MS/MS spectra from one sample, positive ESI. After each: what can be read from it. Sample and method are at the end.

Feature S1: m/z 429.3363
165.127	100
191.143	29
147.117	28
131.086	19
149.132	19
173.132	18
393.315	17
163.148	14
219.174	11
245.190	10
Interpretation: Ion formula C28H45O3+; adduct and structure open. tR 40.3 min.
Fragment ions: 393.315 C28H41O+ (loss of 2 H2O) | 245.190 C17H25O+ (loss of C11H20O2) | 219.174 C15H23O+ | 191.143 C13H19O+ | 173.132 C13H17+ | 165.127 C11H17O+ | 163.148 C12H19+ | 149.132 C11H17+ | 147.117 C11H15+ | 131.086 C10H11+

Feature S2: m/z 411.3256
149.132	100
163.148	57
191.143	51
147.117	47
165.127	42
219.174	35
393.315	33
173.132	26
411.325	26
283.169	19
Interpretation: Ion formula C28H43O2+; adduct and structure open. tR 40.6 min.
Fragment ions: 411.325 C28H43O2+ precursor | 393.315 C28H41O+ (loss of H2O) | 283.169 C19H23O2+ (loss of C9H20) | 219.174 C15H23O+ (loss of C13H20O) | 191.143 C13H19O+ | 173.132 C13H17+ | 165.127 C11H17O+ | 163.148 C12H19+ | 149.132 C11H17+ | 147.117 C11H15+

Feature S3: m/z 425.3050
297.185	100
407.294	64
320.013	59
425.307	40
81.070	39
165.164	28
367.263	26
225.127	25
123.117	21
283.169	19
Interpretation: Ion formula C28H41O3+; adduct and structure open. tR 40.2 min.
Fragment ions: 425.307 C28H41O3+ precursor | 407.294 C28H39O2+ (loss of H2O) | 367.263 C25H35O2+ (loss of C3H6O) | 297.185 C20H25O2+ (loss of C8H16O) | 283.169 C19H23O2+ (loss of C9H18O) | 225.127 C16H17O+ | 165.164 C12H21+ | 123.117 C9H15+ | 81.070 C6H9+

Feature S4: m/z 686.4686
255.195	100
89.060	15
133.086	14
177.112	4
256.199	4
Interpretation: C33H68NO13+; most likely C33H64O13 as [M+NH4]+. No structure assigned. tR 39.4 min.
Chance of each structure for C33H64O13 [M+NH4]+: CC(=O)CCCCCCCCCCC(=O)OCCOCCOCCOCCOCCOCCOCCOCCOCCOCCO (in silico), p=13% | not listed, p=87%
Fragment ions: 255.195 C15H27O3+ | 133.086 C6H13O3+ | 89.060 C4H9O2+

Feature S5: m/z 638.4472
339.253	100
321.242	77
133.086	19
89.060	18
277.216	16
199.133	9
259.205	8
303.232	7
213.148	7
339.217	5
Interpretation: C32H64NO11+; most likely C32H60O11 as [M+NH4]+. No structure assigned. tR 40.8 min.
Fragment ions: 339.253 C20H35O4+ | 339.217 C19H31O5+ | 321.242 C20H33O3+ | 303.232 C20H31O2+ | 277.216 C18H29O2+ | 259.205 C18H27O+ | 213.148 C12H21O3+ | 199.133 C11H19O3+ | 133.086 C6H13O3+ | 89.060 C4H9O2+

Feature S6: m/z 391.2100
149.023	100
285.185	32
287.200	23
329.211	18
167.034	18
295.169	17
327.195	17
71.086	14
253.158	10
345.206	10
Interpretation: C22H31O6+; most likely C22H30O6 as [M+H]+. No structure assigned. tR 39.2 min.
Fragment ions: 167.034 C8H7O4+ | 149.023 C8H5O3+ | 71.086 C5H11+

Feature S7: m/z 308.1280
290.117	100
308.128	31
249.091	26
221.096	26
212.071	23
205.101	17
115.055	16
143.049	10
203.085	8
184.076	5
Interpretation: C19H18NO3+; most likely C19H17NO3 as [M+H]+. No structure assigned. tR 40.7 min.
Fragment ions: 308.128 C19H18NO3+ precursor | 290.117 C19H16NO2+ (loss of H2O) | 249.091 C17H13O2+ (loss of C2H5NO) | 221.096 C16H13O+ (loss of C3H5NO2) | 212.071 C13H10NO2+ (loss of C6H8O) | 205.101 C16H13+ (loss of C3H5NO3) | 203.085 C16H11+ (loss of C3H7NO3) | 184.076 C12H10NO+ (loss of C7H8O2) | 143.049 C10H7O+ (loss of C9H11NO2) | 115.055 C9H7+ (loss of C10H11NO3)

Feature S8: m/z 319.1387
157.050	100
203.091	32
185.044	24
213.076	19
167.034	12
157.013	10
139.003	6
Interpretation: [M+H]+, C14H22O8, CCOC(=O)CC(CC(=O)OCC)(OC(C)=O)C(=O)OCC, Acetyltriethyl citrate [level 2]. Compound class: Organic acids and derivatives > Carboxylic acids and derivatives. tR 39.8 min.
Fragment ions: 213.076 C10H13O5+ (loss of C4H10O3) | 203.091 C9H15O5+ (loss of C5H8O3) | 185.044 C8H9O5+ (loss of C6H14O3) | 167.034 C8H7O4+ (loss of C6H16O4) | 157.050 C7H9O4+ (loss of C7H14O4) | 157.013 C6H5O5+ (loss of C8H18O3)

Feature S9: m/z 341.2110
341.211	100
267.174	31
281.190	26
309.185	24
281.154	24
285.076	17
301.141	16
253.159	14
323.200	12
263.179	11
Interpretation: Ion formula C22H29O3+; adduct and structure open. tR 40.8 min.
Fragment ions: 341.211 C22H29O3+ precursor | 323.200 C22H27O2+ (loss of H2O) | 309.185 C21H25O2+ (loss of CH4O) | 281.190 C20H25O+ (loss of C2H4O2) | 281.154 C19H21O2+ (loss of C3H8O) | 267.174 C19H23O+ (loss of C3H6O2) | 263.179 C20H23+ (loss of C2H6O3) | 253.159 C18H21O+ (loss of C4H8O2)

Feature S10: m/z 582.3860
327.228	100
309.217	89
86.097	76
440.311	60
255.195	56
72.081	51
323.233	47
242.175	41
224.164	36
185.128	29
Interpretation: C29H52N5O7+; most likely C29H51N5O7 as [M+H]+. No structure assigned. Likely class: Peptidomimetics. tR 40.3 min.
Fragment ions: 440.311 C23H42N3O5+ (loss of C6H10N2O2) | 242.175 C13H24NO3+ | 224.164 C13H22NO2+ | 185.128 C9H17N2O2+ | 86.097 C5H12N+ | 72.081 C4H10N+

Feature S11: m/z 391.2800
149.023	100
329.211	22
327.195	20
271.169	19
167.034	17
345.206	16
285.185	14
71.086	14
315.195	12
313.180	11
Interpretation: Unknown. tR 41.1 min.

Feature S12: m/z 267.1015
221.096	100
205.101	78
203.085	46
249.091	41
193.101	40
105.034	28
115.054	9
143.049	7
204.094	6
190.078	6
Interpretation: Ion formula C17H15O3+; adduct and structure open. Likely class: Dihydrofurans. tR 40.7 min.
Fragment ions: 249.091 C17H13O2+ (loss of H2O) | 221.096 C16H13O+ (loss of CH2O2) | 205.101 C16H13+ (loss of CH2O3) | 203.085 C16H11+ (loss of CH2O2 + H2O) | 193.101 C15H13+ (loss of C2H2O3) | 143.049 C10H7O+ (loss of C7H8O2) | 115.054 C9H7+ (loss of C8H8O3) | 105.034 C7H5O+ (loss of C10H10O2)

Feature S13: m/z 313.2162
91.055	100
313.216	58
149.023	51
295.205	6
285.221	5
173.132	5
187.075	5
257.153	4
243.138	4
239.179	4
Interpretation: Ion formula C21H29O2+; adduct and structure open. tR 41.5 min.
Fragment ions: 313.216 C21H29O2+ precursor | 295.205 C21H27O+ (loss of H2O) | 285.221 C20H29O+ (loss of CO) | 187.075 C12H11O2+ (loss of C9H18) | 173.132 C13H17+ (loss of C8H12O2) | 91.055 C7H7+

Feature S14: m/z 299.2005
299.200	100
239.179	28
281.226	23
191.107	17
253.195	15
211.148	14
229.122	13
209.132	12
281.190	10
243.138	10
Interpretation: Ion formula C20H27O2+; adduct and structure open. tR 40.1 min.
Fragment ions: 299.200 C20H27O2+ precursor | 281.190 C20H25O+ (loss of H2O) | 243.138 C16H19O2+ (loss of C4H8) | 239.179 C18H23+ (loss of C2H4O2) | 229.122 C15H17O2+ (loss of C5H10) | 211.148 C16H19+ (loss of C4H8O2) | 209.132 C16H17+ (loss of C4H10O2) | 191.107 C12H15O2+ (loss of C8H12)

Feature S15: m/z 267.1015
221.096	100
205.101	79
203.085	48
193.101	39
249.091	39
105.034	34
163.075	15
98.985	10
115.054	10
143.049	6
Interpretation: Ion formula C17H15O3+; adduct and structure open. Likely class: Dihydrofurans. tR 41.3 min.
Fragment ions: 249.091 C17H13O2+ (loss of H2O) | 221.096 C16H13O+ (loss of CH2O2) | 205.101 C16H13+ (loss of CH2O3) | 203.085 C16H11+ (loss of CH2O2 + H2O) | 193.101 C15H13+ (loss of C2H2O3) | 163.075 C10H11O2+ (loss of C7H4O) | 143.049 C10H7O+ (loss of C7H8O2) | 115.054 C9H7+ (loss of C8H8O3) | 105.034 C7H5O+ (loss of C10H10O2)

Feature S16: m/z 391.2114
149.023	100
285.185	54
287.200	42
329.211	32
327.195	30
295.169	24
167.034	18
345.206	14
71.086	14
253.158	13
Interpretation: C22H31O6+; most likely C22H30O6 as [M+H]+. No structure assigned. tR 39.7 min.
Fragment ions: 345.206 C21H29O4+ (loss of CH2O2) | 329.211 C21H29O3+ (loss of CH2O3) | 295.169 C20H23O2+ (loss of C2H8O4) | 285.185 C19H25O2+ (loss of C3H6O4) | 253.158 C18H21O+ (loss of C4H10O5) | 167.034 C8H7O4+ | 149.023 C8H5O3+ | 71.086 C5H11+

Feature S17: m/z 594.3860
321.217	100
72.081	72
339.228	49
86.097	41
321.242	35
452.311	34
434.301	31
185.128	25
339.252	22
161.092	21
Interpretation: C30H52N5O7+; most likely C30H51N5O7 as [M+H]+. No structure assigned. Likely class: Peptidomimetics. tR 40.1 min.
Chance of each structure for C30H51N5O7 [M+H]+: CCCCCC=CCC1CC(=O)NCC(=O)NC(C(C)C)C(=O)NC(CC(C)C)C(=O)NC(C)C(=O)NC(C)C(=O)O1 (in silico), p=12% | not listed, p=88%
Fragment ions: 452.311 C24H42N3O5+ (loss of C6H10N2O2) | 434.301 C24H40N3O4+ (loss of C6H12N2O3) | 339.252 C18H33N3O3+• | 321.242 C18H31N3O2+• | 185.128 C9H17N2O2+ | 161.092 C6H13N2O3+ | 86.097 C5H12N+ | 72.081 C4H10N+

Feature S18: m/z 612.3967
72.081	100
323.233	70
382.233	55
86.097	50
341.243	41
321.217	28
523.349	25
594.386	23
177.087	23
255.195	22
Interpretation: C30H54N5O8+; most likely C30H53N5O8 as [M+H]+. No structure assigned. Likely class: Peptidomimetics. tR 40.5 min.
Fragment ions: 594.386 C30H52N5O7+ (loss of H2O) | 523.349 C27H47N4O6+ (loss of C3H7NO2) | 382.233 C19H32N3O5+ | 321.217 C18H29N2O3+ | 255.195 C15H27O3+ | 177.087 C6H13N2O4+ | 86.097 C5H12N+ | 72.081 C4H10N+

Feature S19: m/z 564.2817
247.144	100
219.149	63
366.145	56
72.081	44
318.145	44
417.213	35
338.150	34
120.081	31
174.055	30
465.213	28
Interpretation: C30H38N5O6+; most likely C30H37N5O6 as [M+H]+. No structure assigned. Likely class: Carboxylic acids and derivatives. tR 40.2 min.
Fragment ions: 465.213 C25H29N4O5+ (loss of C5H9NO) | 417.213 C21H29N4O5+ (loss of C9H9NO) | 366.145 C20H20N3O4+ (loss of C10H18N2O2) | 338.150 C19H20N3O3+ | 318.145 C16H20N3O4+ | 247.144 C14H19N2O2+ | 219.149 C13H19N2O+ | 174.055 C10H8NO2+ | 120.081 C8H10N+ | 72.081 C4H10N+

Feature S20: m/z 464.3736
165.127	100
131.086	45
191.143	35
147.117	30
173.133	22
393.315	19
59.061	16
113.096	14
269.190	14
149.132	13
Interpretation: Ion formula C28H50NO4+; adduct and structure open. tR 39.9 min.
Fragment ions: 393.315 C28H41O+ (loss of H9NO3) | 191.143 C13H19O+ | 173.133 C13H17+ | 165.127 C11H17O+ | 149.132 C11H17+ | 147.117 C11H15+ | 131.086 C10H11+ | 113.096 C7H13O+

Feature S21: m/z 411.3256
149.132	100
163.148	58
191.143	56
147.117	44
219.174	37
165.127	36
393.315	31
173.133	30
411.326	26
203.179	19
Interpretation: Ion formula C28H43O2+; adduct and structure open. tR 40.0 min.
Fragment ions: 411.326 C28H43O2+ precursor | 393.315 C28H41O+ (loss of H2O) | 219.174 C15H23O+ (loss of C13H20O) | 203.179 C15H23+ | 191.143 C13H19O+ | 173.133 C13H17+ | 165.127 C11H17O+ | 163.148 C12H19+ | 149.132 C11H17+ | 147.117 C11H15+

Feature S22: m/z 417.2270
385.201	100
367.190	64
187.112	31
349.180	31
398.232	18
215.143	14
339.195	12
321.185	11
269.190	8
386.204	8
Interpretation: Ion formula C24H33O6+; adduct and structure open. tR 40.8 min.
Fragment ions: 385.201 C23H29O5+ (loss of CH4O) | 367.190 C23H27O4+ (loss of CH6O2) | 349.180 C23H25O3+ (loss of CH8O3) | 339.195 C22H27O3+ (loss of C2H6O3) | 321.185 C22H25O2+ (loss of C2H8O4) | 269.190 C19H25O+ (loss of C5H8O5) | 215.143 C15H19O+ | 187.112 C13H15O+

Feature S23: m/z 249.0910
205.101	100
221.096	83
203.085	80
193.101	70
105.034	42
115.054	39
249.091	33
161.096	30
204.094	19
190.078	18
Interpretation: Ion formula C17H13O2+; adduct and structure open. tR 40.3 min.
Fragment ions: 249.091 C17H13O2+ precursor | 221.096 C16H13O+ (loss of CO) | 205.101 C16H13+ (loss of CO2) | 204.094 C16H12+• | 203.085 C16H11+ (loss of CH2O2) | 193.101 C15H13+ (loss of C2O2) | 190.078 C15H10+• | 115.054 C9H7+ (loss of C8H6O2) | 105.034 C7H5O+ (loss of C10H8O)

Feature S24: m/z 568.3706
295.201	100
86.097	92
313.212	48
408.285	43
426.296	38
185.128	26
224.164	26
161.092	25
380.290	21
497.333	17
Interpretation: C28H50N5O7+; most likely C28H49N5O7 as [M+H]+. No structure assigned. Likely class: Peptidomimetics. tR 39.7 min.
Chance of each structure for C28H49N5O7 [M+H]+: CCCCCCCCC1CC(=O)NCC(=O)NC(C)C(=O)NC(CC(C)C)C(=O)NC(C)C(=O)NC(C)C(=O)O1 (in silico), p=8% | Isariin C, CCCCCCC1CC(=O)NCC(=O)NC(C(C)C)C(=O)NC(CC(C)C)C(=O)NC(C)C(=O)NC(C)C(=O)O1, p=5% | CCCCCCC(C)C1CC(=O)NCC(=O)NC(C)C(=O)NC(CC(C)C)C(=O)NC(C)C(=O)NC(C)C(=O)O1 (in silico), p=3% | not listed, p=84%
Fragment ions: 497.333 C25H45N4O6+ (loss of C3H5NO) | 426.296 C22H40N3O5+ (loss of C6H10N2O2) | 408.285 C22H38N3O4+ (loss of C6H12N2O3) | 380.290 C21H38N3O3+ (loss of C7H12N2O4) | 224.164 C13H22NO2+ | 185.128 C9H17N2O2+ | 161.092 C6H13N2O3+ | 86.097 C5H12N+

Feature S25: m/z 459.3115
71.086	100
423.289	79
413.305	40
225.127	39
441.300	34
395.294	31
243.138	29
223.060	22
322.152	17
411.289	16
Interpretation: Best ion formula, uncertain: C28H43O5+. tR 40.4 min.
Fragment ions: 441.300 C28H41O4+ (loss of H2O) | 423.289 C28H39O3+ (loss of 2 H2O) | 413.305 C27H41O3+ (loss of CH2O2) | 411.289 C27H39O3+ (loss of CH4O2) | 395.294 C27H39O2+ (loss of CH2O2 + H2O) | 243.138 C16H19O2+ | 225.127 C16H17O+ | 223.060 C11H11O5+ | 71.086 C5H11+

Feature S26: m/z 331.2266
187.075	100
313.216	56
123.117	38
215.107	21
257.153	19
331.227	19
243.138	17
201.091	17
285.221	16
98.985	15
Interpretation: Ion formula C21H31O3+; adduct and structure open. tR 41.5 min.
Fragment ions: 331.227 C21H31O3+ precursor | 313.216 C21H29O2+ (loss of H2O) | 285.221 C20H29O+ (loss of CH2O2) | 257.153 C17H21O2+ (loss of C4H10O) | 243.138 C16H19O2+ (loss of C5H12O) | 215.107 C14H15O2+ (loss of C7H16O) | 201.091 C13H13O2+ (loss of C8H18O) | 187.075 C12H11O2+ (loss of C9H20O) | 123.117 C9H15+

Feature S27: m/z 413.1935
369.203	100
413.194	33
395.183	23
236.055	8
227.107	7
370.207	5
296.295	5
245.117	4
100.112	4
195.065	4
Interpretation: C22H30NaO6+; most likely C22H30O6 as [M+Na]+. No structure assigned. tR 39.6 min.
Fragment ions: 413.194 C22H30NaO6+ precursor | 395.183 C22H28NaO5+ (loss of H2O) | 369.203 C21H30NaO4+ (loss of CO2) | 245.117 C15H17O3+ (loss of C7H13NaO3) | 227.107 C15H15O2+ (loss of C7H15NaO4)

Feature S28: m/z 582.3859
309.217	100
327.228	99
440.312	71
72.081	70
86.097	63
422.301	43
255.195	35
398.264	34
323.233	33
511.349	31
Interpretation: C29H52N5O7+; most likely C29H51N5O7 as [M+H]+. No structure assigned. Likely class: Peptidomimetics. tR 41.4 min.
Fragment ions: 511.349 C26H47N4O6+ (loss of C3H5NO) | 440.312 C23H42N3O5+ (loss of C6H10N2O2) | 422.301 C23H40N3O4+ (loss of C6H12N2O3) | 255.195 C15H27O3+ | 86.097 C5H12N+ | 72.081 C4H10N+

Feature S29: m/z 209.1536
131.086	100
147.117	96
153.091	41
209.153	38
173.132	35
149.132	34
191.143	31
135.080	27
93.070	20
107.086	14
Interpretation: Ion formula C13H21O2+; adduct and structure open. tR 40.2 min.
Fragment ions: 209.153 C13H21O2+ precursor | 191.143 C13H19O+ (loss of H2O) | 173.132 C13H17+ (loss of 2 H2O) | 153.091 C9H13O2+ (loss of C4H8) | 149.132 C11H17+ (loss of C2H4O2) | 147.117 C11H15+ (loss of C2H6O2) | 135.080 C9H11O+ (loss of C4H10O) | 131.086 C10H11+ (loss of C3H10O2) | 107.086 C8H11+ (loss of C5H10O2) | 93.070 C7H9+ (loss of C6H12O2)

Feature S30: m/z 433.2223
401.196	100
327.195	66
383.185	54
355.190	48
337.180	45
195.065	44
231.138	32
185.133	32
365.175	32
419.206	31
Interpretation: C24H33O7+; most likely C24H32O7 as [M+H]+. No structure assigned. tR 39.1 min.
Fragment ions: 419.206 C23H31O7+ (loss of CH2) | 401.196 C23H29O6+ (loss of CH4O) | 383.185 C23H27O5+ (loss of CH6O2) | 365.175 C23H25O4+ (loss of CH8O3) | 355.190 C22H27O4+ (loss of C2H6O3) | 337.180 C22H25O3+ (loss of C2H8O4) | 327.195 C21H27O3+ (loss of C3H6O4) | 231.138 C15H19O2+ | 195.065 C10H11O4+ | 185.133 C14H17+

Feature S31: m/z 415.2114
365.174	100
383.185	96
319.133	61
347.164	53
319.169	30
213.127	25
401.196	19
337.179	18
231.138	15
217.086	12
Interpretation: Ion formula C24H31O6+; adduct and structure open. tR 41.3 min.
Fragment ions: 401.196 C23H29O6+ (loss of CH2) | 383.185 C23H27O5+ (loss of CH4O) | 365.174 C23H25O4+ (loss of CH6O2) | 347.164 C23H23O3+ (loss of CH8O3) | 319.169 C22H23O2+ (loss of C2H8O4) | 319.133 C21H19O3+ (loss of C3H12O3) | 231.138 C15H19O2+ (loss of C9H12O4) | 217.086 C13H13O3+ (loss of C11H18O3) | 213.127 C15H17O+

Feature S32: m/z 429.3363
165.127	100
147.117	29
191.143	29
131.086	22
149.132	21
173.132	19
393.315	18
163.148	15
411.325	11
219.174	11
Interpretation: Ion formula C28H45O3+; adduct and structure open. tR 40.9 min.
Fragment ions: 393.315 C28H41O+ (loss of 2 H2O) | 219.174 C15H23O+ | 191.143 C13H19O+ | 173.132 C13H17+ | 165.127 C11H17O+ | 163.148 C12H19+ | 149.132 C11H17+ | 147.117 C11H15+ | 131.086 C10H11+

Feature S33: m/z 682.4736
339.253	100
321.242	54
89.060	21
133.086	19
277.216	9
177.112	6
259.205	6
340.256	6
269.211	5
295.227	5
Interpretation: C34H68NO12+; most likely C34H64O12 as [M+NH4]+. No structure assigned. tR 41.3 min.
Fragment ions: 339.253 C20H35O4+ | 321.242 C20H33O3+ | 295.227 C18H31O3+ | 277.216 C18H29O2+ | 269.211 C16H29O3+ | 259.205 C18H27O+ | 177.112 C8H17O4+ | 133.086 C6H13O3+ | 89.060 C4H9O2+

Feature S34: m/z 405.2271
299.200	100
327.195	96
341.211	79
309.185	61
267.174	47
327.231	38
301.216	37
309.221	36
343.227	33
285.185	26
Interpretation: Ion formula C23H33O6+; adduct and structure open. tR 40.0 min.
Fragment ions: 343.227 C22H31O3+ (loss of CH2O3) | 341.211 C22H29O3+ (loss of CH2O2 + H2O) | 327.195 C21H27O3+ (loss of C2H6O3) | 309.221 C22H29O+ (loss of CH4O5) | 309.185 C21H25O2+ (loss of C2H8O4) | 301.216 C20H29O2+ (loss of C3H4O4) | 299.200 C20H27O2+ (loss of C3H6O4) | 285.185 C19H25O2+ (loss of C4H8O4) | 267.174 C19H23O+ (loss of C4H10O5)

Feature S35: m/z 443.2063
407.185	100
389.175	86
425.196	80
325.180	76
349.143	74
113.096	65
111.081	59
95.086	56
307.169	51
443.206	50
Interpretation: Ion formula C25H31O7+; adduct and structure open. tR 41.3 min.
Fragment ions: 443.206 C25H31O7+ precursor | 425.196 C25H29O6+ (loss of H2O) | 407.185 C25H27O5+ (loss of 2 H2O) | 389.175 C25H25O4+ (loss of 3 H2O) | 349.143 C22H21O4+ (loss of C3H10O3) | 325.180 C21H25O3+ (loss of C4H6O4) | 307.169 C21H23O2+ (loss of C4H8O5) | 113.096 C7H13O+ | 111.081 C7H11O+ | 95.086 C7H11+

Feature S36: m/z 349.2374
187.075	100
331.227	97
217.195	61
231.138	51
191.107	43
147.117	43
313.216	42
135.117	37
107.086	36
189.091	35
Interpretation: Ion formula C21H33O4+; adduct and structure open. Likely class: Prenol lipids. tR 41.5 min.
Fragment ions: 331.227 C21H31O3+ (loss of H2O) | 313.216 C21H29O2+ (loss of 2 H2O) | 231.138 C15H19O2+ (loss of C6H14O2) | 217.195 C16H25+ (loss of C5H8O4) | 191.107 C12H15O2+ (loss of C9H18O2) | 189.091 C12H13O2+ (loss of C9H20O2) | 187.075 C12H11O2+ (loss of C9H22O2) | 147.117 C11H15+ | 135.117 C10H15+ | 107.086 C8H11+

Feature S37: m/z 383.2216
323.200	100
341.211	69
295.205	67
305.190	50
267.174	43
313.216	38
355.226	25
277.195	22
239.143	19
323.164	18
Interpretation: Ion formula C24H31O4+; adduct and structure open. tR 40.4 min.
Fragment ions: 355.226 C23H31O3+ (loss of CO) | 341.211 C22H29O3+ (loss of C2H2O) | 323.200 C22H27O2+ (loss of C2H4O2) | 323.164 C21H23O3+ (loss of C3H8O) | 305.190 C22H25O+ (loss of C2H6O3) | 295.205 C21H27O+ (loss of C3H4O3) | 277.195 C21H25+ (loss of C3H6O4) | 267.174 C19H23O+ (loss of C5H8O3) | 239.143 C17H19O+ (loss of C7H12O3)

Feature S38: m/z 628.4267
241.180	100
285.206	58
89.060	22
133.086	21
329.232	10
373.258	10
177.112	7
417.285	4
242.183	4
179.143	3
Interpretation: C30H62NO12+; most likely C30H58O12 as [M+NH4]+. No structure assigned. tR 39.6 min.
Chance of each structure for C30H58O12 [M+NH4]+: O=C(O)CCCCCCCCCCCCC(=O)OCCOCCOCCOCCOCCOCCOCCOCCO (in silico), p=16% | not listed, p=84%
Fragment ions: 285.206 C16H29O4+ | 241.180 C14H25O3+ | 177.112 C8H17O4+ | 133.086 C6H13O3+ | 89.060 C4H9O2+

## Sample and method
Sample origin: Aspergillus nidulans
Instrument: Q Exactive
Preparation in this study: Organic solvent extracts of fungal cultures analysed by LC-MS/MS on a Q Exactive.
Sample: extract: organic solvent extract; genotype: wild type; strain: FGSC A4
Dataset: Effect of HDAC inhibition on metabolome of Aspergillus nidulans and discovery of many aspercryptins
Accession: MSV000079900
